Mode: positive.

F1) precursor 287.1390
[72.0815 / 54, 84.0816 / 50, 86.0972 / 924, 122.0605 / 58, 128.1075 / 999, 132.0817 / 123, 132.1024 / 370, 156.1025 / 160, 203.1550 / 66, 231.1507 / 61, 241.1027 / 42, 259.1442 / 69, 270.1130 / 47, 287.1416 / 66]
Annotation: Ion C16H19N2O3+, likely [M+H]+ of C16H18N2O3; structure open. Estimated probability 0.75. RT = 10.0 min.
Peak formulas, by exact mass: 287.1416 = precursor; 270.1130 = C16H16NO3+ loss of NH3; 231.1507 = C14H19N2O+ loss of C2O2; 203.1550 = C13H19N2+ loss of C3O3; 156.1025 = C8H14NO2+ loss of C8H5NO; 132.1024 = C6H14NO2+ loss of C10H5NO; 132.0817 = C9H10N+ loss of C7H9NO3; 128.1075 = C7H14NO+ loss of C9H5NO2; 122.0605 = C7H8NO+ loss of C9H11NO2; 86.0972 = C5H12N+; 84.0816 = C5H10N+; 72.0815 = C4H10N+

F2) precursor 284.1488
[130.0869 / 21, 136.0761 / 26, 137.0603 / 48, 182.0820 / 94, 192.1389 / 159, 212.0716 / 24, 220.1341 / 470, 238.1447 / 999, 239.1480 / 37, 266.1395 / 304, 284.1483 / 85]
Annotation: Ion C14H22NO5+, likely [M+H]+ of C14H21NO5; structure open. Likely class: Carboxylic acids and derivatives. Estimated probability 0.96. RT = 10.0 min.
Peak formulas, by exact mass: 284.1483 = precursor; 266.1395 = C14H20NO4+ loss of H2O; 238.1447 = C13H20NO3+ loss of CH2O2; 220.1341 = C13H18NO2+ loss of CH2O2 + H2O; 192.1389 = C12H18NO+ loss of C2H4O4; 182.0820 = C9H12NO3+ loss of C5H10O2; 137.0603 = C8H9O2+ loss of C6H13NO3

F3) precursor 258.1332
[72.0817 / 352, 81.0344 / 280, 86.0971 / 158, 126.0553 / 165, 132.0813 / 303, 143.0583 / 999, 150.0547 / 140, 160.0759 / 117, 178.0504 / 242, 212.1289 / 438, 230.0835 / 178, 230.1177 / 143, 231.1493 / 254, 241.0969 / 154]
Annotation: The ion is C12H20NO5+. Likely class: Carboxylic acids and derivatives. Estimated probability 0.97. RT = 10.0 min.
Peak formulas, by exact mass: 212.1289 = C11H18NO3+ loss of CH2O2; 178.0504 = C9H8NO3+ loss of C3H12O2; 160.0759 = C10H10NO+ loss of C2H10O4; 132.0813 = C9H10N+ loss of C3H10O5; 126.0553 = C6H8NO2+ loss of C6H12O3; 86.0971 = C5H12N+ loss of C7H8O5; 81.0344 = C5H5O+ loss of C7H15NO4; 72.0817 = C4H10N+ loss of C8H10O5

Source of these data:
Source given for the study: cereal vinegar sediment (food)
Mass spectrometer: Q Exactive HF-X
Material: cereal vinegar sediment
Extract: 80% methanol
Method: positive mode, HSS T3, Q Exactive HF-X
Title: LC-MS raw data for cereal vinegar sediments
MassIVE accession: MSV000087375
